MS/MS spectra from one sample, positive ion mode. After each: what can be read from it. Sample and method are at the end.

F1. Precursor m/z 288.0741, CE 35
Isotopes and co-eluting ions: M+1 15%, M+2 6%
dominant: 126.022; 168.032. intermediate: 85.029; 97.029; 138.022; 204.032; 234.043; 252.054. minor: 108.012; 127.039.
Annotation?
Fragment formulas: 252.054 C8H14NO6S+, 168.032 C4H10NO4S+, 138.022 C3H8NO3S+, 126.022 C2H8NO3S+. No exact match. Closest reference: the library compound, O=S(=O)(O)CCNCC(O)C(O)C(O)CO ([M+H]+ 260.0798), shifted by +27.9949 (+CO). So [M+H]+ of C8H17NO8S. Treat the relationship as a lead only. RT = 471 s

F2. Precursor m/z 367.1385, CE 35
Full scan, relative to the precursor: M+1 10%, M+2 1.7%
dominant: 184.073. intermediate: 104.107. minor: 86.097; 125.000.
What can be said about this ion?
The ion is C10H29N2O8P2+. Another ion of the same compound would help confirm this. RT = 474 s

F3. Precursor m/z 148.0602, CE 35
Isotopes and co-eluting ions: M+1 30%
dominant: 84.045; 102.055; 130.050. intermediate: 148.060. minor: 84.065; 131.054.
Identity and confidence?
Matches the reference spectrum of glutamic acid. Formula C5H9NO4, ion [M+H]+, structure NC(CCC(=O)O)C(=O)O. Belongs to Carboxylic acids and derivatives. RT = 476 s

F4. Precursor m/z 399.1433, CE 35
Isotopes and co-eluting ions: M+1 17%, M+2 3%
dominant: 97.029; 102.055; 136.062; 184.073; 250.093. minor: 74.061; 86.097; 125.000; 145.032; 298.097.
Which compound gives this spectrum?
Fragment formulas: 250.093 C10H12N5O3+, 136.062 C5H6N5+, 102.055 C4H8NO2+, 97.029 C5H5O2+, 86.097 C5H12N+. Formula only (level 4): C15H22N6O5S, [M+H]+. RT = 482 s

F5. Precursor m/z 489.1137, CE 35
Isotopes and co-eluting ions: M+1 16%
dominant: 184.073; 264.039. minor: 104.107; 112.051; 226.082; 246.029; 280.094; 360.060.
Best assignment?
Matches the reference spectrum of Citicoline. Formula C14H26N4O11P2, ion [M+H]+, structure O(P(=O)([O-])OCC1OC(n2ccc(N)nc2=O)C(O)C1O)P(=O)(O)OCC[N+](C)(C)C. Compound class: Nucleosides, nucleotides, and analogues / Pyrimidine nucleotides. RT = 486 s

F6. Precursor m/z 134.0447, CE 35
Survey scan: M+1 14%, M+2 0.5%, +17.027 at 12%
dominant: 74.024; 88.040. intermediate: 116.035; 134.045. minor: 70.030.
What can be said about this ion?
C4H7NO4, seen as [M+H]+; assigned to Aspartic acid, NC(CC(=O)O)C(=O)O. Likely class: Carboxylic acids and derivatives. RT = 492 s.
Chance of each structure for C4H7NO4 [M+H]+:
  Aspartic acid, NC(CC(=O)O)C(=O)O (97%)
  none of these (3%)

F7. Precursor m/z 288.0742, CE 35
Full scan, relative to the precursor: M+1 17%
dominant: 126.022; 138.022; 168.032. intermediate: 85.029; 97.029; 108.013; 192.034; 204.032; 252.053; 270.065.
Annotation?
Level 3: related to the [M+H]+ ion of a known compound, O=S(=O)(O)CCNCC(O)C(O)C(O)CO, with +CO (+27.9949 Da). Likely C8H17NO8S, observed as [M+H]+. The formula is firmer than the structure. RT = 495 s

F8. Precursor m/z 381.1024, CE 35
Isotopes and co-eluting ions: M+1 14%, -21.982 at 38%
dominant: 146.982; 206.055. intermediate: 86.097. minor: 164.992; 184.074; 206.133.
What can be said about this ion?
Unknown. RT = 495 s

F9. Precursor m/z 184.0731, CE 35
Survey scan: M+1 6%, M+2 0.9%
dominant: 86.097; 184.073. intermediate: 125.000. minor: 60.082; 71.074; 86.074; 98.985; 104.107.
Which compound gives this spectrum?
Assigned ions: 125.000 C2H6O4P+, 86.097 C5H12N+. The ion is C5H15NO4P+. RT = 501 s

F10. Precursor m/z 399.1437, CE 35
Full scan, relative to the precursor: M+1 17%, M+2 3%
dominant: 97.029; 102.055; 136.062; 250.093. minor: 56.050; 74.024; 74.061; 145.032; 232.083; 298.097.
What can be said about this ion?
Fragment formulas: 250.093 C10H12N5O3+, 136.062 C5H6N5+. Neutral formula C15H22N6O5S ([M+H]+); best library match S-adenosyl-L-methionine, SMILES C[S+](CCC(N)C(=O)[O-])CC1OC(n2cnc3c(N)ncnc32)C(O)C1O. Compound class: 5-deoxyribonucleosides. RT = 504 s

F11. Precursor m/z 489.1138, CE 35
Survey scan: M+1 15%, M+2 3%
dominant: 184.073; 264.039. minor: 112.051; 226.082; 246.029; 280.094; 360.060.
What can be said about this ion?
[M+H]+, C14H26N4O11P2, C[N+](C)(C)CCOP(=O)(O)OP(=O)([O-])OCC1OC(n2ccc(N)nc2=O)C(O)C1O, Citicoline [level 2]. Belongs to Nucleosides, nucleotides, and analogues / Pyrimidine nucleotides. RT = 507 s

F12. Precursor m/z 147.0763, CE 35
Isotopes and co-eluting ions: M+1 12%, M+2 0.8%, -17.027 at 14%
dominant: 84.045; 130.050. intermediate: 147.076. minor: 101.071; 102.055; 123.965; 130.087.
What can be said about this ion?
Glutamine, C5H10N2O3, [M+H]+, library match (level 2). SMILES N=C(O)CCC(N)C(=O)O. Class: Organic acids and derivatives / Carboxylic acids and derivatives. RT = 517 s

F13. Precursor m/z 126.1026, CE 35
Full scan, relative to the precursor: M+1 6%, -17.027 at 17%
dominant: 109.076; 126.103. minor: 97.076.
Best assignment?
The ion is C6H12N3+. Likely class: Organonitrogen compounds. RT = 520 s

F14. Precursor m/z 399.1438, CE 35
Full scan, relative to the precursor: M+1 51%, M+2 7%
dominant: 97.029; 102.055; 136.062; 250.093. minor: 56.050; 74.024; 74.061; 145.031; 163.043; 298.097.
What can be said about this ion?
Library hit: S-adenosyl-L-methionine; C15H22N6O5S; [M+H]+; c1nc2c(N)ncnc2n1C1OC(C[S+](C)CCC(N)C(=O)[O-])C(O)C1O. Class: Nucleosides, nucleotides, and analogues > 5-deoxyribonucleosides. RT = 526 s

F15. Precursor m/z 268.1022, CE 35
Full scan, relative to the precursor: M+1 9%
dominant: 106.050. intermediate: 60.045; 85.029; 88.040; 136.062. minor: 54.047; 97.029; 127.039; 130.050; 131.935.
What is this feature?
C9H18NO8+; most likely C9H17NO8 as [M+H]+. No structure assigned. RT = 527 s.
Chance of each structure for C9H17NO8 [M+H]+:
  O-(alpha-mannosyl)-serine, NC(COC1OC(CO)C(O)C(O)C1O)C(=O)O (15%)
  O=C(O)C(CO)NC1OC(CO)C(O)C(O)C1O (15%)
  none of these (70%)

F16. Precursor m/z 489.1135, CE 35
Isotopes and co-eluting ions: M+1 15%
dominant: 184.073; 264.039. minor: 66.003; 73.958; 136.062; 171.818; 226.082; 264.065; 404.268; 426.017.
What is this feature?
Fragments: 226.082 C9H12N3O4+, 184.073 C5H15NO4P+. The ion is C14H27N4O11P2+. Likely class: Pyrimidine nucleotides. RT = 529 s

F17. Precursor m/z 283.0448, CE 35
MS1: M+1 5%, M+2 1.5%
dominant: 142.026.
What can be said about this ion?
The ion is C4H17N2O8P2+. RT = 536 s

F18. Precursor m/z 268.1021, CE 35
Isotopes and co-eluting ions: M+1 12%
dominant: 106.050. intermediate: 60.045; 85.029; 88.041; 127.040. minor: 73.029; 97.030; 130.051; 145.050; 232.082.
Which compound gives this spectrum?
Assigned ions: 127.040 C6H7O3+, 106.050 C3H8NO3+, 85.029 C4H5O2+, 60.045 C2H6NO+. C9H18NO8+; most likely C9H17NO8 as [M+H]+. No structure assigned. RT = 548 s.
Chance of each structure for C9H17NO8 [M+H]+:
  O-(alpha-mannosyl)-serine, NC(COC1OC(CO)C(O)C(O)C1O)C(=O)O (15%)
  O=C(O)C(CO)NC1OC(CO)C(O)C(O)C1O (15%)
  none of these (70%)

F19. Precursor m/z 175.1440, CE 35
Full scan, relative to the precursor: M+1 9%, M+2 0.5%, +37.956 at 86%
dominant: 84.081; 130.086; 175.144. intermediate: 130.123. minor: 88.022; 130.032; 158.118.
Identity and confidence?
C8H19N2O2+; most likely C8H18N2O2 as [M+H]+. No structure assigned. Likely class: Carboxylic acids and derivatives. RT = 574 s.
Chance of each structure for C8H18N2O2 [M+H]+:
  N6,N6-Dimethyllysine, CN(C)CCCCC(N)C(=O)O (38%)
  2-amino-6-(ethylamino)hexanoic acid, CCNCCCCC(N)C(=O)O (5%)
  none of these (57%)

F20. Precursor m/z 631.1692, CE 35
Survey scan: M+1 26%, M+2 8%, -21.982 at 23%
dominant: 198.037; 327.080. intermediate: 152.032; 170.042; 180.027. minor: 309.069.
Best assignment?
Fragment formulas: 198.037 C6H9NNaO5+, 180.027 C6H7NNaO4+, 170.042 C5H9NNaO4+, 152.032 C5H7NNaO3+. The ion is C22H32N4NaO16+. RT = 593 s

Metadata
Sample origin: Mus musculus
Mass spectrometer: Thermo Q Exactive Orbitrap
Time: embryonic day 18
Treatment: 13C-glucose infusion of dam for 3 hours
Health: diabetic pregnancy (hyperglycemic)
Genotype: Akita diabetic dam
Material: fetal brain
Study: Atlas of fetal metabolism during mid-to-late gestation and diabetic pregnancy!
